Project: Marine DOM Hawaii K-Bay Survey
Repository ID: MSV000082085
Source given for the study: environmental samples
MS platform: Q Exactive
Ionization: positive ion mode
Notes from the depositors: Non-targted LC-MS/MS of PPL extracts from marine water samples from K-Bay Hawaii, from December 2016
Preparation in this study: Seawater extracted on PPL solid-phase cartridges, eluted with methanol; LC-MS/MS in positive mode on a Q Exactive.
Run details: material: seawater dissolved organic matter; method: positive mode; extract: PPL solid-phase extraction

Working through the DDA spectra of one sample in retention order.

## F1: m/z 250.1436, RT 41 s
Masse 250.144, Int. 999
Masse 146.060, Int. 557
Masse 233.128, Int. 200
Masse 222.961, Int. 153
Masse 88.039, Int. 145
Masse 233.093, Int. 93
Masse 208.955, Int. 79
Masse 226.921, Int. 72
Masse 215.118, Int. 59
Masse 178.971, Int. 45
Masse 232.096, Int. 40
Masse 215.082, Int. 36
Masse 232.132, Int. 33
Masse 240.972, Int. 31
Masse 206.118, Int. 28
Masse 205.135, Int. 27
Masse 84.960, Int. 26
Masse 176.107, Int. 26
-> The ion is C14H20NO3+. Estimated probability 0.97.
Peaks:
- m/z 88.039 C3H6NO2+ (C11H14O lost)
- m/z 146.060 C9H8NO+ (C5H12O2 lost)
- m/z 176.107 C11H14NO+ (C3H6O2 lost)
- m/z 206.118 C12H16NO2+ (C2H4O lost)
- m/z 232.132 C14H18NO2+ (H2O lost)
- m/z 250.144 C14H20NO3+ precursor

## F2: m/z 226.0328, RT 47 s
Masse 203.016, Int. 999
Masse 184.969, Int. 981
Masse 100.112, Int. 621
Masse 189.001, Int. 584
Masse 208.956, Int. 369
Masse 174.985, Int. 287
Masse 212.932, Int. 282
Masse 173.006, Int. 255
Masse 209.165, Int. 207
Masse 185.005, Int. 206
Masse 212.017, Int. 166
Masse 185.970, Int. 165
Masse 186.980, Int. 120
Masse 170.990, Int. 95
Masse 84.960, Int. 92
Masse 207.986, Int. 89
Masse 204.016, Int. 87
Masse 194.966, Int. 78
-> No annotation.

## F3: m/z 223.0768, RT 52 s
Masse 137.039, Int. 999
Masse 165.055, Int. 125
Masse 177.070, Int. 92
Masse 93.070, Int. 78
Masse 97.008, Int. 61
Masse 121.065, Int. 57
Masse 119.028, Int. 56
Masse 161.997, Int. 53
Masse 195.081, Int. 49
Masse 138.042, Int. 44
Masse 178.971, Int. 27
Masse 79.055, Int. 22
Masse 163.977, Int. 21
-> Not annotated.

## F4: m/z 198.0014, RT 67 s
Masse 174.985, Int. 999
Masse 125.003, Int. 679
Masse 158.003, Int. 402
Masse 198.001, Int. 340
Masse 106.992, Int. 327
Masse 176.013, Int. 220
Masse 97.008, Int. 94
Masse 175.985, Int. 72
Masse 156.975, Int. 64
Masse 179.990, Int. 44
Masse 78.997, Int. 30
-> Not annotated.

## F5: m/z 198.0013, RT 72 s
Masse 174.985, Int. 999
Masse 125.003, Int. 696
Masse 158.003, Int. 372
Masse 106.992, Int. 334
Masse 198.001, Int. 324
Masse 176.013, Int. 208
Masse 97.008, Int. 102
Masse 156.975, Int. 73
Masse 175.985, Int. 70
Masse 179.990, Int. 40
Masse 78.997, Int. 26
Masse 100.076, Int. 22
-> No confident match or formula.

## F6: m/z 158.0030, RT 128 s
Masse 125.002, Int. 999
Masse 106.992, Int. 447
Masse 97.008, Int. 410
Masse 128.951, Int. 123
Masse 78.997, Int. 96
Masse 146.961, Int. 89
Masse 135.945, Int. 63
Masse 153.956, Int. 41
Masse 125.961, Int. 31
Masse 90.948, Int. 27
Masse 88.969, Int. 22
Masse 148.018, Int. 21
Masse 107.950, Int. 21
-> Unknown.

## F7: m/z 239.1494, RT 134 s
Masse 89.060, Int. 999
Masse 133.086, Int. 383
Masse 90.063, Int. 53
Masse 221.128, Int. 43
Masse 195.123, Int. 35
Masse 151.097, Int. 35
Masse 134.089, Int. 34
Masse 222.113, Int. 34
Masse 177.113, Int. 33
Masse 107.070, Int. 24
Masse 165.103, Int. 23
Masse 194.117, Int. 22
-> The ion is C10H23O6+. Class: Organooxygen compounds. May be an in-source fragment. Estimated probability 1.00.
Peaks:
- m/z 89.060 C4H9O2+ (C6H14O4 lost)
- m/z 133.086 C6H13O3+ (C4H10O3 lost)

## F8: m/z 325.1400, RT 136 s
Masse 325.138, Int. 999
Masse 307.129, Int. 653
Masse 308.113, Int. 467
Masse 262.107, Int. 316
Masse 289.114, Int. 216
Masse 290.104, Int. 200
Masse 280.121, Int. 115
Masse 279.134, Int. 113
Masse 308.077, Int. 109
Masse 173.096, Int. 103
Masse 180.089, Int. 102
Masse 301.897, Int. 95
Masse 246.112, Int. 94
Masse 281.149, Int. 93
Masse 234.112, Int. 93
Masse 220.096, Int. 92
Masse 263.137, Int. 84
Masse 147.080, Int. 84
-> The ion is C15H21N2O6+. Estimated probability 0.99.
Peaks:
- m/z 147.080 C10H11O+ (C5H10N2O5 lost)
- m/z 173.096 C12H13O+ (C3H8N2O5 lost)
- m/z 180.089 C9H12N2O2+•
- m/z 220.096 C12H14NO3+ (C3H7NO3 lost)
- m/z 234.112 C13H16NO3+ (C2H5NO3 lost)
- m/z 246.112 C14H16NO3+ (CH5NO3 lost)
- m/z 262.107 C14H16NO4+ (CH5NO2 lost)
- m/z 263.137 C14H19N2O3+ (CH2O3 lost)
- m/z 279.134 C14H19N2O4+ (CH2O2 lost)
- m/z 281.149 C14H21N2O4+ (CO2 lost)
- m/z 290.104 C15H16NO5+ (H2O + NH3 lost)
- m/z 307.129 C15H19N2O5+ (H2O lost)
- m/z 308.113 C15H18NO6+ (NH3 lost)
- m/z 325.138 C15H21N2O6+ precursor

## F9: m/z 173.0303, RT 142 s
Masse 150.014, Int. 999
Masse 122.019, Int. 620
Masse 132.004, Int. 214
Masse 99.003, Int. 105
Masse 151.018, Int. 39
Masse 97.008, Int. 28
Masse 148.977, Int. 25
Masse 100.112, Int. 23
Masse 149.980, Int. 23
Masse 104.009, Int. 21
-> No confident match or formula.

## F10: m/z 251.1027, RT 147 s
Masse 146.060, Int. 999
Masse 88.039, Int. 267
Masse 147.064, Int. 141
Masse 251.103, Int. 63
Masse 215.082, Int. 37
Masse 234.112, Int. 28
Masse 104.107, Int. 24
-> C12H15N2O4+; most likely C12H14N2O4 as [M+H]+. No structure assigned. Estimated probability 0.79.
Peaks:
- m/z 88.039 C3H6NO2+ (C9H9NO2 lost)
- m/z 146.060 C9H8NO+ (C3H7NO3 lost)
- m/z 251.103 C12H15N2O4+ precursor
Ranked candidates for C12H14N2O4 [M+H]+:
- COC(=O)C(N)CC1(O)C(=O)Nc2ccccc21 (in silico) 0.10
- not listed 0.90

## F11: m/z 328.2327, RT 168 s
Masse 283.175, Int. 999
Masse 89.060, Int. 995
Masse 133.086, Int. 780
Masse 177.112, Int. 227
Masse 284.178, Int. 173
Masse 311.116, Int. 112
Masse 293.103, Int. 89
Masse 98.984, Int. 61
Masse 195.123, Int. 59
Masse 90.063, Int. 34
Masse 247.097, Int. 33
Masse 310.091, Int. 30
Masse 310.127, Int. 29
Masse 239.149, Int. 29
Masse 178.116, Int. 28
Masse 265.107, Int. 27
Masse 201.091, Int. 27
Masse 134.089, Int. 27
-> C14H34NO7+; most likely C14H30O7 as [M+NH4]+. No structure assigned. Class: Organooxygen compounds. Estimated probability 0.95.
Peaks:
- m/z 89.060 C4H9O2+
- m/z 133.086 C6H13O3+ (C8H21NO4 lost)
- m/z 177.112 C8H17O4+ (C6H17NO3 lost)
- m/z 195.123 C8H19O5+ (C6H15NO2 lost)
- m/z 283.175 C12H27O7+ (C2H7N lost)

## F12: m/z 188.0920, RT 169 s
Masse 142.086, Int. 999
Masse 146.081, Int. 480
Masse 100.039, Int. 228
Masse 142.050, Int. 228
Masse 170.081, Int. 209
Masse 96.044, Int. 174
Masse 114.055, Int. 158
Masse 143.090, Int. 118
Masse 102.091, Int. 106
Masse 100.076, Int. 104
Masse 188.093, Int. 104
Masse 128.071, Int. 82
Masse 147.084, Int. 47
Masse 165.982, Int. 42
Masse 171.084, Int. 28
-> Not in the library, but it fragments like Arecoline (COC(=O)C1=CCCN(C)C1) offset by +31.9898 = +O2. (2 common, 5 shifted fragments) So [M+H]+ of C8H13NO4. The formula is firmer than the structure.
Peaks:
- m/z 100.039 C4H6NO2+ (C4H8O2 lost)
- m/z 114.055 C5H8NO2+ (C3H6O2 lost)
- m/z 128.071 C6H10NO2+ (C2H4O2 lost)
- m/z 142.050 C6H8NO3+ (C2H6O lost)
- m/z 142.086 C7H12NO2+ (CH2O2 lost)
- m/z 146.081 C6H12NO3+ (C2H2O lost)
- m/z 188.093 C8H14NO4+ precursor

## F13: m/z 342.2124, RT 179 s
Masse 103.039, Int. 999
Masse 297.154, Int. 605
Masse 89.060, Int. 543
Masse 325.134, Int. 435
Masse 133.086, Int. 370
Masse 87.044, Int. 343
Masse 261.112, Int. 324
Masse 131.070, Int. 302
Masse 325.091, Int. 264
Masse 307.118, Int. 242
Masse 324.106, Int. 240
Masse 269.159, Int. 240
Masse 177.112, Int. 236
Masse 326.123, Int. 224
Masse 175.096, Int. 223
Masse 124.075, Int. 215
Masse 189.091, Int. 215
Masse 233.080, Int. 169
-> The ion is C14H32NO8+. Estimated probability 0.96.
Peaks:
- m/z 87.044 C4H7O2+
- m/z 89.060 C4H9O2+
- m/z 103.039 C4H7O3+
- m/z 131.070 C6H11O3+
- m/z 133.086 C6H13O3+
- m/z 175.096 C8H15O4+ (C6H17NO4 lost)
- m/z 177.112 C8H17O4+ (C6H15NO4 lost)
- m/z 269.159 C11H25O7+ (C3H7NO lost)
- m/z 297.154 C12H25O8+ (C2H7N lost)

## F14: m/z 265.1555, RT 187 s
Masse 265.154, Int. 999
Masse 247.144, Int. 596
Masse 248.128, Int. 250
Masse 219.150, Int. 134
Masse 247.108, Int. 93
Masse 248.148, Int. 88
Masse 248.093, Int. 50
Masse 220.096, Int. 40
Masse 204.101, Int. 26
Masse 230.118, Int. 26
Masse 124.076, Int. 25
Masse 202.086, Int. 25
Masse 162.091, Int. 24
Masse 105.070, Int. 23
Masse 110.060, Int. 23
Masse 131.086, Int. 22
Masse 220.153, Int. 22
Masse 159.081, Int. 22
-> The ion is C14H21N2O3+. Estimated probability 1.00.
Peaks:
- m/z 124.076 C7H10NO+ (C7H11NO2 lost)
- m/z 162.091 C10H12NO+ (C4H9NO2 lost)
- m/z 202.086 C12H12NO2+ (C2H9NO lost)
- m/z 204.101 C12H14NO2+ (C2H7NO lost)
- m/z 219.150 C13H19N2O+ (CH2O2 lost)
- m/z 220.096 C12H14NO3+ (C2H7N lost)
- m/z 230.118 C14H16NO2+ (H2O + NH3 lost)
- m/z 247.144 C14H19N2O2+ (H2O lost)
- m/z 248.128 C14H18NO3+ (NH3 lost)
- m/z 265.154 C14H21N2O3+ precursor

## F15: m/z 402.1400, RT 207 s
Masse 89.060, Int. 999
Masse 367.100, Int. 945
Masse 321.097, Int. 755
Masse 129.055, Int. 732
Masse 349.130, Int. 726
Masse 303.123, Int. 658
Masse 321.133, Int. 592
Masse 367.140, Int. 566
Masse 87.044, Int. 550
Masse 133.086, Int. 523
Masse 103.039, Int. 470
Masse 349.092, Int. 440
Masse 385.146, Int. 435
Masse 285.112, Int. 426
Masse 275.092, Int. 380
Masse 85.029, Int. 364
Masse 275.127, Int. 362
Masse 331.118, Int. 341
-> The ion is C17H24NO10+. Estimated probability 0.99.
Peaks:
- m/z 85.029 C4H5O2+
- m/z 87.044 C4H7O2+
- m/z 89.060 C4H9O2+
- m/z 103.039 C4H7O3+
- m/z 129.055 C6H9O3+
- m/z 133.086 C6H13O3+
- m/z 275.092 C15H15O5+ (C2H9NO5 lost)
- m/z 275.127 C16H19O4+ (CH5NO6 lost)
- m/z 321.097 C16H17O7+ (CH7NO3 lost)
- m/z 349.092 C17H17O8+ (2 H2O + NH3 lost)

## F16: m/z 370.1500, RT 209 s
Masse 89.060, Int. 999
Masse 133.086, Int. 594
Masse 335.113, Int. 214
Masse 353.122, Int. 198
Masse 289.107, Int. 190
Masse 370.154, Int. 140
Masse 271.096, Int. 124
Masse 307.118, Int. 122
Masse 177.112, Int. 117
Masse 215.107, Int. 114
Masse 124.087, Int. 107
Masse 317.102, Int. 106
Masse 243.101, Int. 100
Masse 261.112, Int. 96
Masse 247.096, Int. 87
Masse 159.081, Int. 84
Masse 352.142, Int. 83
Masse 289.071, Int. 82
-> C17H24NO8+; most likely C17H20O8 as [M+NH4]+. No structure assigned. Estimated probability 0.91.
Peaks:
- m/z 89.060 C4H9O2+
- m/z 133.086 C6H13O3+
- m/z 159.081 C11H11O+
- m/z 177.112 C8H17O4+ (C9H7NO4 lost)
- m/z 215.107 C14H15O2+ (C3H9NO6 lost)
- m/z 243.101 C15H15O3+ (C2H9NO5 lost)
- m/z 247.096 C14H15O4+ (C3H9NO4 lost)
- m/z 261.112 C15H17O4+ (C2H7NO4 lost)
- m/z 271.096 C16H15O4+ (CH9NO4 lost)
- m/z 289.071 C15H13O6+ (C2H11NO2 lost)
- m/z 289.107 C16H17O5+ (CH7NO3 lost)
- m/z 307.118 C16H19O6+ (CH5NO2 lost)
- m/z 317.102 C17H17O6+ (2 H2O + NH3 lost)
- m/z 335.113 C17H19O7+ (H2O + NH3 lost)
- m/z 353.122 C17H21O8+ (NH3 lost)
- m/z 370.154 C17H24NO8+ precursor

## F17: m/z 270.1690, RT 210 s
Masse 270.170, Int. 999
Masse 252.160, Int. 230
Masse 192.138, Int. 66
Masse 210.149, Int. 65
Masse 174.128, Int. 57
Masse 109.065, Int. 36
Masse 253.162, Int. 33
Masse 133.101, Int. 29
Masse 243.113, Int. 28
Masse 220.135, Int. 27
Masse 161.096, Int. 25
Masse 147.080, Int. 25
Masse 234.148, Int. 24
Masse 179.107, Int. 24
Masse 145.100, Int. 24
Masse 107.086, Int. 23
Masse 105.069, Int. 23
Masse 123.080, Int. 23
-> Best ion formula, uncertain: C14H24NO4+. Estimated probability 0.84.
Peaks:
- m/z 105.069 C8H9+ (C6H15NO4 lost)
- m/z 107.086 C8H11+ (C6H13NO4 lost)
- m/z 109.065 C7H9O+ (C7H15NO3 lost)
- m/z 123.080 C8H11O+ (C6H13NO3 lost)
- m/z 133.101 C10H13+ (C4H11NO4 lost)
- m/z 145.100 C11H13+ (C3H11NO4 lost)
- m/z 147.080 C10H11O+ (C4H13NO3 lost)
- m/z 161.096 C11H13O+ (C3H11NO3 lost)
- m/z 174.128 C12H16N+ (C2H8O4 lost)
- m/z 179.107 C11H15O2+ (C3H9NO2 lost)
- m/z 192.138 C12H18NO+ (C2H6O3 lost)
- m/z 210.149 C12H20NO2+ (C2H4O2 lost)
- m/z 220.135 C13H18NO2+ (CH6O2 lost)
- m/z 234.148 C14H20NO2+ (2 H2O lost)
- m/z 252.160 C14H22NO3+ (H2O lost)
- m/z 270.170 C14H24NO4+ precursor

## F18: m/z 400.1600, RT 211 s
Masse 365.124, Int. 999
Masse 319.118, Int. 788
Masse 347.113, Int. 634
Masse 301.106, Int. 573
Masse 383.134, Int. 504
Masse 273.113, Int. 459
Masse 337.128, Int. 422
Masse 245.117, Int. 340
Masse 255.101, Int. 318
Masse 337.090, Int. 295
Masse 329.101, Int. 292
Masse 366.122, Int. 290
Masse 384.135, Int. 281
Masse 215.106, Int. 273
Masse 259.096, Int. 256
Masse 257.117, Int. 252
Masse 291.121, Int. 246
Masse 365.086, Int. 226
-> C18H26NO9+; most likely C18H22O9 as [M+NH4]+. No structure assigned. Estimated probability 0.96.
Peaks:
- m/z 215.106 C14H15O2+ (C4H11NO7 lost)
- m/z 245.117 C15H17O3+ (C3H9NO6 lost)
- m/z 255.101 C16H15O3+ (C2H11NO6 lost)
- m/z 257.117 C16H17O3+ (C2H9NO6 lost)
- m/z 259.096 C15H15O4+ (C3H11NO5 lost)
- m/z 273.113 C16H17O4+ (C2H9NO5 lost)
- m/z 291.121 C16H19O5+ (C2H7NO4 lost)
- m/z 301.106 C17H17O5+ (CH9NO4 lost)
- m/z 319.118 C17H19O6+ (CH7NO3 lost)
- m/z 329.101 C18H17O6+ (H9NO3 lost)
- m/z 337.090 C16H17O8+ (C2H9NO lost)
- m/z 337.128 C17H21O7+ (CH5NO2 lost)
- m/z 347.113 C18H19O7+ (2 H2O + NH3 lost)
- m/z 365.124 C18H21O8+ (H2O + NH3 lost)
- m/z 383.134 C18H23O9+ (NH3 lost)

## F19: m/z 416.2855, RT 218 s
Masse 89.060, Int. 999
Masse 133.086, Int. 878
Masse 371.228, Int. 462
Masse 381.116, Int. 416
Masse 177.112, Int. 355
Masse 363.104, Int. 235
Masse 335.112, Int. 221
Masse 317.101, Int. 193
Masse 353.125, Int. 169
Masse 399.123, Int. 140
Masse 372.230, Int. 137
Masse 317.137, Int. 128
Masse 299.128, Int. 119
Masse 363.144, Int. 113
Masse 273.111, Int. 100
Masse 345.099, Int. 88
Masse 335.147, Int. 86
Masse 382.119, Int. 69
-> C18H42NO9+; most likely C18H38O9 as [M+NH4]+. No structure assigned. Estimated probability 0.93.
Peaks:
- m/z 89.060 C4H9O2+
- m/z 133.086 C6H13O3+
- m/z 177.112 C8H17O4+
- m/z 371.228 C16H35O9+ (C2H7N lost)

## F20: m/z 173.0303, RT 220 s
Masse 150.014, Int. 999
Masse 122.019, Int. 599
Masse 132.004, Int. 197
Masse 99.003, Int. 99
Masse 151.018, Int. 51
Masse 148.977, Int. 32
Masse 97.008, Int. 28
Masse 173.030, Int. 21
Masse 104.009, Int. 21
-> Not annotated.

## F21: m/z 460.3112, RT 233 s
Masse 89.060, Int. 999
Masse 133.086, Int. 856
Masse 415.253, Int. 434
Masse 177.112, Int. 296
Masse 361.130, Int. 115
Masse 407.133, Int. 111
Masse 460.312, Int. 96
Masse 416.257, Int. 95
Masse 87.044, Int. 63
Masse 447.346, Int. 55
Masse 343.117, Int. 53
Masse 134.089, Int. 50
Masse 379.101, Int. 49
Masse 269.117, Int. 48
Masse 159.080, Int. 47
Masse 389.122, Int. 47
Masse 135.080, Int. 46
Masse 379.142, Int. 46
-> C20H46NO10+; most likely C20H42O10 as [M+NH4]+. No structure assigned. Class: Organooxygen compounds. Estimated probability 0.92.
Peaks:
- m/z 87.044 C4H7O2+
- m/z 89.060 C4H9O2+
- m/z 133.086 C6H13O3+
- m/z 135.080 C9H11O+
- m/z 159.080 C11H11O+
- m/z 177.112 C8H17O4+
- m/z 415.253 C18H39O10+ (C2H7N lost)
- m/z 460.312 C20H46NO10+ precursor

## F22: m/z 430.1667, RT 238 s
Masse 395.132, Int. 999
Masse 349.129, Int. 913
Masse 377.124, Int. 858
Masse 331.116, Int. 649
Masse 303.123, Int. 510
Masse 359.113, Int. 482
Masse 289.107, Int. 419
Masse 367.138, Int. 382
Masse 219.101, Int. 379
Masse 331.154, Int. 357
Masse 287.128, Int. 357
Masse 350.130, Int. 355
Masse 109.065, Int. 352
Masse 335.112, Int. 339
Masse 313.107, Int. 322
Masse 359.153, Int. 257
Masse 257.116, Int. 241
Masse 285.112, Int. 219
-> C19H28NO10+; most likely C19H24O10 as [M+NH4]+. No structure assigned. Estimated probability 0.91.
Peaks:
- m/z 109.065 C7H9O+
- m/z 219.101 C13H15O3+
- m/z 257.116 C16H17O3+ (C3H11NO7 lost)
- m/z 285.112 C17H17O4+ (C2H11NO6 lost)
- m/z 287.128 C17H19O4+ (C2H9NO6 lost)
- m/z 289.107 C16H17O5+ (C3H11NO5 lost)
- m/z 303.123 C17H19O5+ (C2H9NO5 lost)
- m/z 313.107 C18H17O5+ (CH11NO5 lost)
- m/z 331.116 C18H19O6+ (CH9NO4 lost)
- m/z 335.112 C17H19O7+ (C2H9NO3 lost)
- m/z 349.129 C18H21O7+ (CH7NO3 lost)
- m/z 359.113 C19H19O7+ (H9NO3 lost)
- m/z 367.138 C18H23O8+ (CH5NO2 lost)
- m/z 377.124 C19H21O8+ (2 H2O + NH3 lost)
- m/z 395.132 C19H23O9+ (H2O + NH3 lost)

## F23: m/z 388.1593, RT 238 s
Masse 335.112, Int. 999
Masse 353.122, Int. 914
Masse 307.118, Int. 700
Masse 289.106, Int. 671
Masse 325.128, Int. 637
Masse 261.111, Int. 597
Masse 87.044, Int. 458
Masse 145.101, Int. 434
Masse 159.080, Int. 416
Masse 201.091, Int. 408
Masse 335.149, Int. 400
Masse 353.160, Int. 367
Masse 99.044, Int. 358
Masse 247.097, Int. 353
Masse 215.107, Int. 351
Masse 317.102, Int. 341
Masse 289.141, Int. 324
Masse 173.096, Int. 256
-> C17H26NO9+; most likely C17H22O9 as [M+NH4]+. No structure assigned. Estimated probability 0.93.
Peaks:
- m/z 87.044 C4H7O2+
- m/z 99.044 C5H7O2+
- m/z 145.101 C11H13+
- m/z 159.080 C11H11O+
- m/z 173.096 C12H13O+
- m/z 201.091 C13H13O2+ (C4H13NO7 lost)
- m/z 215.107 C14H15O2+ (C3H11NO7 lost)
- m/z 247.097 C14H15O4+ (C3H11NO5 lost)
- m/z 261.111 C15H17O4+ (C2H9NO5 lost)
- m/z 289.106 C16H17O5+ (CH9NO4 lost)
- m/z 307.118 C16H19O6+ (CH7NO3 lost)
- m/z 317.102 C17H17O6+ (H9NO3 lost)
- m/z 325.128 C16H21O7+ (CH5NO2 lost)
- m/z 335.112 C17H19O7+ (2 H2O + NH3 lost)
- m/z 353.122 C17H21O8+ (H2O + NH3 lost)

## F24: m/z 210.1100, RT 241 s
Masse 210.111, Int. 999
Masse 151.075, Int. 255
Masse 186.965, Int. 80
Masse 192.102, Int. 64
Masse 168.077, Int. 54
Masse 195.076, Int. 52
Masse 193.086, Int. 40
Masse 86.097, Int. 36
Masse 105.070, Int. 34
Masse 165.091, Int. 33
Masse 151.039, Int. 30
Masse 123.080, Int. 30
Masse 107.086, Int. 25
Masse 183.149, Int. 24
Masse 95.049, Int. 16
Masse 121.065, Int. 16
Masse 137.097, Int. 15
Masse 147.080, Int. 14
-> The ion is C9H17NNaO3+. This ion alone may not settle the call. Estimated probability 0.98.
Peaks:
- m/z 86.097 C5H12N+ (C4H5NaO3 lost)
- m/z 95.049 C6H7O+ (C3H10NNaO2 lost)
- m/z 105.070 C8H9+ (CH8NNaO3 lost)
- m/z 107.086 C8H11+ (CH6NNaO3 lost)
- m/z 121.065 C8H9O+ (CH8NNaO2 lost)
- m/z 123.080 C8H11O+ (CH6NNaO2 lost)
- m/z 137.097 C9H13O+ (H4NNaO2 lost)
- m/z 151.075 C9H11O2+ (H6NNaO lost)
- m/z 210.111 C9H17NNaO3+ precursor

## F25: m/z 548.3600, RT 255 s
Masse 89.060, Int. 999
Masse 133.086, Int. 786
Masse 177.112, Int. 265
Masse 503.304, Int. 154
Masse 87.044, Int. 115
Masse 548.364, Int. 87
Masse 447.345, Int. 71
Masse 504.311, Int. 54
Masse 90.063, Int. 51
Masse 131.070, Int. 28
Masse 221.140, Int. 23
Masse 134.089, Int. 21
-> C24H54NO12+; most likely C24H50O12 as [M+NH4]+. No structure assigned. Estimated probability 0.93.
Peaks:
- m/z 87.044 C4H7O2+
- m/z 89.060 C4H9O2+
- m/z 133.086 C6H13O3+
- m/z 177.112 C8H17O4+
- m/z 503.304 C22H47O12+ (C2H7N lost)
- m/z 548.364 C24H54NO12+ precursor
Ranked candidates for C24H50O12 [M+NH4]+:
- CCOCCOCCOCCOCCOCCOCCOCCOCCOCCOCCOCCO (in silico) 0.13
- not listed 0.87

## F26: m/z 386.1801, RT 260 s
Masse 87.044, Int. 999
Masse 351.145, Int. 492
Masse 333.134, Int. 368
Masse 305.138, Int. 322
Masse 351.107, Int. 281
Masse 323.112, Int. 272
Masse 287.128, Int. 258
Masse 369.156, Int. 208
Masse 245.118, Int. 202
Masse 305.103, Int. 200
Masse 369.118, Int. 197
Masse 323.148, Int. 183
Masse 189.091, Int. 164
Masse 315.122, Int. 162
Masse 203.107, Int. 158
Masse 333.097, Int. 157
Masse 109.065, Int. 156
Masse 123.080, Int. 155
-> C18H28NO8+; most likely C18H24O8 as [M+NH4]+. No structure assigned. Estimated probability 0.95.
Peaks:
- m/z 87.044 C4H7O2+
- m/z 109.065 C7H9O+
- m/z 123.080 C8H11O+
- m/z 189.091 C12H13O2+ (C6H15NO6 lost)
- m/z 203.107 C13H15O2+ (C5H13NO6 lost)
- m/z 245.118 C15H17O3+ (C3H11NO5 lost)
- m/z 287.128 C17H19O4+ (CH9NO4 lost)
- m/z 305.103 C16H17O6+ (C2H11NO2 lost)
- m/z 305.138 C17H21O5+ (CH7NO3 lost)
- m/z 315.122 C18H19O5+ (H9NO3 lost)
- m/z 323.112 C16H19O7+ (C2H9NO lost)
- m/z 323.148 C17H23O6+ (CH5NO2 lost)
- m/z 333.134 C18H21O6+ (2 H2O + NH3 lost)
- m/z 351.145 C18H23O7+ (H2O + NH3 lost)
- m/z 369.156 C18H25O8+ (NH3 lost)

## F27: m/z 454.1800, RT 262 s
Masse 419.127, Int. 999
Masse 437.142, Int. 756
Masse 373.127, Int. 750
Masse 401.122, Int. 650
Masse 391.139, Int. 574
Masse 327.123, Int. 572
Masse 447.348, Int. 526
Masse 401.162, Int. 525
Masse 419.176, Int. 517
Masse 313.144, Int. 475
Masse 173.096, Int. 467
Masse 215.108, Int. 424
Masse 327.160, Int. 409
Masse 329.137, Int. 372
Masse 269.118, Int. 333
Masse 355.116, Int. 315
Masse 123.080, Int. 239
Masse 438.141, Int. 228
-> Not annotated.

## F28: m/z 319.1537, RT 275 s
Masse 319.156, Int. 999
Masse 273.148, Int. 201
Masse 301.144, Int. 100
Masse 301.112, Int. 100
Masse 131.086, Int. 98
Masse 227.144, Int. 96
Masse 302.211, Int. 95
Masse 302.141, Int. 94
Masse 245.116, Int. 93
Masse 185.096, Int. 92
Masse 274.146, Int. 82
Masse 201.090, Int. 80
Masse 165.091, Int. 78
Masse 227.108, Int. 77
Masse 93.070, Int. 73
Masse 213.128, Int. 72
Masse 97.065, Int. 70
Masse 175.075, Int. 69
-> The ion is C18H23O5+. Estimated probability 0.99.
Peaks:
- m/z 93.070 C7H9+
- m/z 97.065 C6H9O+
- m/z 131.086 C10H11+ (C8H12O5 lost)
- m/z 165.091 C10H13O2+ (C8H10O3 lost)
- m/z 175.075 C11H11O2+ (C7H12O3 lost)
- m/z 185.096 C13H13O+ (C5H10O4 lost)
- m/z 201.090 C13H13O2+ (C5H10O3 lost)
- m/z 213.128 C15H17O+ (C3H6O4 lost)
- m/z 227.108 C15H15O2+ (C3H8O3 lost)
- m/z 227.144 C16H19O+ (C2H4O4 lost)
- m/z 273.148 C17H21O3+ (CH2O2 lost)
- m/z 301.144 C18H21O4+ (H2O lost)
- m/z 319.156 C18H23O5+ precursor

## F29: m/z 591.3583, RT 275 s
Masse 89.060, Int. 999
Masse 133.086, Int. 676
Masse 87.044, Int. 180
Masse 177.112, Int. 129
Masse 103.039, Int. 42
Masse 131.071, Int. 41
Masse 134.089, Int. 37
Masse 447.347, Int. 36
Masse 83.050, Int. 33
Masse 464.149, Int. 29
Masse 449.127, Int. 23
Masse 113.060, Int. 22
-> Level 3: C26H54O14 | [M+H]+ | HO-PEG13-OH or isomer | OCCOCCOCCOCCOCCOCCOCCOCCOCCOCCOCCOCCOCCO.
Peaks:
- m/z 87.044 C4H7O2+
- m/z 89.060 C4H9O2+
- m/z 131.071 C6H11O3+
- m/z 133.086 C6H13O3+
- m/z 177.112 C8H17O4+
